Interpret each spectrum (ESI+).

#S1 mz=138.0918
55.0548=15 "C4H7+ loss of C4H5NO"
67.0547=7 "C5H7+ loss of C3H5NO"
69.0339=11 "C4H5O+ loss of C4H7N"
70.0656=19 "C4H8N+ loss of C4H4O"
81.0700=7 "C6H9+ loss of C2H3NO"
84.0446=19 "C4H6NO+ loss of C4H6"
84.0812=8 "C5H10N+ loss of C3H2O"
86.0602=14 "C4H8NO+ loss of C4H4"
95.0857=44 "C7H11+ loss of HNCO"
97.1011=10
98.0603=100 "C5H8NO+ loss of C3H4"
98.0967=28
122.0974=8
123.0809=21
Composition C8H12NO+; not identified further. Estimated probability 0.98. Eluted at 2.9 min.

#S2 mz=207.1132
70.0655=62 "C4H8N+ loss of C7H7NO2"
84.9600=6
105.0703=7 "C8H9+ loss of C3H6N2O2"
112.0760=100 "C6H10NO+ loss of C5H5NO"
114.0555=7 "C5H8NO2+ loss of C6H7N"
140.0709=27 "C7H10NO2+ loss of C4H5N"
150.0912=6 "C9H12NO+ loss of C2H3NO"
161.0709=8 "C9H9N2O+ loss of C2H6O"
162.0912=12 "C10H12NO+ loss of CH3NO"
164.1069=7 "C10H14NO+ loss of HNCO"
179.1180=10 "C10H15N2O+ loss of CO"
189.1032=8 "C11H13N2O+ loss of H2O"
190.0865=7 "C11H12NO2+ loss of NH3"
207.1134=41 "C11H15N2O2+ (precursor)"
Composition C11H15N2O2+; not identified further. Estimated probability 1.00. Eluted at 2.9 min.

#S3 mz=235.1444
70.0656=36 "C4H8N+ loss of C9H11NO2"
105.0701=98 "C8H9+ loss of C5H10N2O2"
122.0968=100 "C8H12N+ loss of C5H7NO2"
162.0914=31 "C10H12NO+ loss of C3H7NO"
176.1067=36 "C11H14NO+ loss of C2H5NO"
179.1180=47 "C10H15N2O+ loss of C3H4O"
189.1030=22 "C11H13N2O+ loss of C2H6O"
190.1233=35 "C12H16NO+ loss of CH3NO"
191.1183=24 "C11H15N2O+ loss of C2H4O"
217.0995=23
217.1341=39 "C13H17N2O+ loss of H2O"
218.1173=50 "C13H16NO2+ loss of NH3"
218.1540=62
235.1448=98 "C13H19N2O2+ (precursor)"
C13H19N2O2+; most likely C13H18N2O2 as [M+H]+. No structure assigned. Estimated probability 0.96. Eluted at 3.0 min.

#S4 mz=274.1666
70.0655=18
101.0598=46 "C5H9O2+ loss of C8H15NO3"
109.0652=27 "C7H9O+ loss of C6H15NO4"
111.0442=42 "C6H7O2+ loss of C7H17NO3"
111.0807=66 "C7H11O+ loss of C6H13NO4"
113.0600=99 "C6H9O2+ loss of C7H15NO3"
169.1225=22 "C10H17O2+ loss of C3H7NO3"
175.1114=29 "C12H15O+ loss of CH9NO4"
183.1376=27 "C11H19O2+ loss of C2H5NO3"
193.1227=100 "C12H17O2+ loss of CH7NO3"
203.1071=18 "C13H15O2+ loss of H9NO3"
211.1332=44 "C12H19O3+ loss of CH5NO2"
221.1176=72 "C13H17O3+ loss of 2 H2O + NH3"
239.1283=75 "C13H19O4+ loss of H2O + NH3"
C13H24NO5+; most likely C13H20O5 as [M+NH4]+. No structure assigned. Estimated probability 0.96. Eluted at 2.9 min.
Structure candidates for C13H20O5 [M+NH4]+, most likely first: 37% CC1CC(C)(C2OC(=O)C(C)C(O)C2C)OC1=O; 8% CC(=O)C1(C)CC2(O)CC(C)(C(C)=O)OC2(C)O1; 55% other

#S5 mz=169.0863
70.0653=5
79.0548=4 "C6H7+ loss of C3H6O3"
81.0701=32 "C6H9+ loss of C3H4O3"
95.0858=4 "C7H11+ loss of C2H2O3"
99.0806=4 "C6H11O+ loss of C3H2O2"
109.0651=100 "C7H9O+ loss of C2H4O2"
111.0443=27 "C6H7O2+ loss of C3H6O"
123.0808=41 "C8H11O+ loss of CH2O2"
123.1170=5
127.0761=12 "C7H11O2+ loss of C2H2O"
138.0919=6
151.0392=4
151.0757=5 "C9H11O2+ loss of H2O"
169.0866=19 "C9H13O3+ (precursor)"
Composition C9H13O3+; not identified further. Estimated probability 1.00. Eluted at 2.9 min.

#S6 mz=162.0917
57.0703=4 "C4H9+ loss of C6H3NO"
69.8874=2
70.0654=7 "C4H8N+ loss of C6H4O"
89.0597=6
91.0541=6 "C7H7+ loss of C3H5NO"
105.0338=25 "C7H5O+ loss of C3H7N"
105.0700=5 "C8H9+ loss of C2H3NO"
117.0697=3 "C9H9+ loss of CH3NO"
120.0811=5 "C8H10N+ loss of C2H2O"
122.0965=2
136.0757=2 "C8H10NO+ loss of C2H2"
145.0761=5
147.0795=2
162.0916=100 "C10H12NO+ (precursor)"
Composition C10H12NO+; not identified further. Estimated probability 0.99. Eluted at 3.0 min.

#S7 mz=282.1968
70.0655=36 "C4H8N+"
84.0811=11 "C5H10N+ loss of C13H14N2"
109.0763=23 "C6H9N2+ loss of C12H15N"
123.0920=100 "C7H11N2+ loss of C11H13N"
124.0957=13
172.1124=27 "C12H14N+ loss of C6H10N2"
173.1170=7
186.1283=32 "C13H16N+ loss of C5H8N2"
187.1318=10
212.1444=8 "C15H18N+ loss of C3H6N2"
255.1859=59 "C17H23N2+ loss of HCN"
256.1895=19
282.1972=10 "C18H24N3+ (precursor)"
Composition C18H24N3+; not identified further. Estimated probability 0.96. Eluted at 2.9 min.

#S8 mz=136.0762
67.0546=3 "C5H7+ loss of C3H3NO"
80.0497=6 "C5H6N+ loss of C3H4O"
81.0701=10 "C6H9+ loss of C2HNO"
91.0543=13 "C7H7+ loss of CH3NO"
93.0573=8 "C6H7N+•"
93.0702=7 "C7H9+ loss of HNCO"
94.0654=20 "C6H8N+ loss of C2H2O"
107.0734=3
108.0446=3 "C6H6NO+ loss of C2H4"
108.0811=41 "C7H10N+ loss of CO"
118.0653=8 "C8H8N+ loss of H2O"
119.0496=11 "C8H7O+ loss of NH3"
121.0889=6
136.0762=100 "C8H10NO+ (precursor)"
Composition C8H10NO+; not identified further. Estimated probability 1.00. Eluted at 2.9 min.

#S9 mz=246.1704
81.0703=8 "C6H9+ loss of C6H15NO4"
101.0599=8 "C5H9O2+ loss of C7H15NO2"
107.0856=13 "C8H11+ loss of C4H13NO4"
109.0651=100 "C7H9O+ loss of C5H15NO3"
123.0809=24 "C8H11O+ loss of C4H13NO3"
123.1173=16 "C9H15+ loss of C3H9NO4"
135.0811=19 "C9H11O+ loss of C3H13NO3"
147.1174=12 "C11H15+ loss of CH9NO4"
169.0863=98 "C9H13O3+ loss of C3H11NO"
170.0898=8
175.1122=9 "C12H15O+ loss of H9NO3"
183.1384=9 "C11H19O2+ loss of CH5NO2"
193.1231=38 "C12H17O2+ loss of 2 H2O + NH3"
211.1337=12 "C12H19O3+ loss of H2O + NH3"
C12H24NO4+; most likely C12H20O4 as [M+NH4]+. No structure assigned. Estimated probability 0.96. Eluted at 2.9 min.

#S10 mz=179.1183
70.0656=2 "C4H8N+ loss of C6H7NO"
80.0497=3 "C5H6N+ loss of C5H9NO"
84.0810=3 "C5H10N+ loss of C5H5NO"
109.0765=3 "C6H9N2+ loss of C4H6O"
120.0814=4 "C8H10N+ loss of C2H5NO"
123.0557=11 "C6H7N2O+ loss of C4H8"
134.0971=7 "C9H12N+ loss of CH3NO"
136.1128=7 "C9H14N+ loss of HNCO"
137.0967=4 "C9H13O+ loss of CH2N2"
138.0916=3 "C8H12NO+ loss of C2H3N"
148.0764=3 "C9H10NO+ loss of CH5N"
151.1233=3 "C9H15N2+ loss of CO"
162.0919=5 "C10H12NO+ loss of NH3"
179.1185=100 "C10H15N2O+ (precursor)"
Composition C10H15N2O+; not identified further. Estimated probability 0.98. Eluted at 3.0 min.

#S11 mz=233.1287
84.0446=29 "C4H6NO+ loss of C9H11NO"
86.0965=26 "C5H12N+ loss of C8H5NO2"
97.0649=23 "C6H9O+ loss of C7H8N2O"
105.0702=97 "C8H9+ loss of C5H8N2O2"
112.0394=22 "C5H6NO2+ loss of C8H11N"
120.0812=99 "C8H10N+ loss of C5H7NO2"
122.0968=52 "C8H12N+ loss of C5H5NO2"
131.0496=45 "C9H7O+ loss of C4H10N2O"
174.0922=20 "C11H12NO+ loss of C2H5NO"
188.1076=31 "C12H14NO+ loss of CH3NO"
215.1183=35 "C13H15N2O+ loss of H2O"
216.1031=21 "C13H14NO2+ loss of NH3"
216.1391=30
233.1296=100 "C13H17N2O2+ (precursor)"
C13H17N2O2+; most likely C13H16N2O2 as [M+H]+. No structure assigned. Estimated probability 0.85. Eluted at 2.9 min.

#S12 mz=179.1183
85.0761=17 "C4H9N2+ loss of C6H6O"
97.0649=7 "C6H9O+ loss of C4H6N2"
98.0601=6 "C5H8NO+ loss of C5H7N"
107.0856=6 "C8H11+ loss of C2H4N2O"
111.9688=8
121.1013=12 "C9H13+ loss of CH2N2O"
122.0968=8 "C8H12N+ loss of C2H3NO"
123.0808=100 "C8H11O+ loss of C2H4N2"
125.0710=10 "C6H9N2O+ loss of C4H6"
136.1123=8 "C9H14N+ loss of HNCO"
139.0871=15 "C7H11N2O+ loss of C3H4"
162.0918=6 "C10H12NO+ loss of NH3"
164.0708=8
164.1072=21
Composition C10H15N2O+; not identified further. Estimated probability 0.95. Eluted at 3.0 min.

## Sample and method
Organism: Homo sapiens
Instrument: Q Exactive
Preparation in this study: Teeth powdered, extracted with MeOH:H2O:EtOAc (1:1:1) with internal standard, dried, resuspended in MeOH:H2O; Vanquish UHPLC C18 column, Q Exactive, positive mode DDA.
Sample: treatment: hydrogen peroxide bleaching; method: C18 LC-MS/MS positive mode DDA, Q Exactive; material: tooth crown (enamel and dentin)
Dataset: phase 3 300 human teeth samples
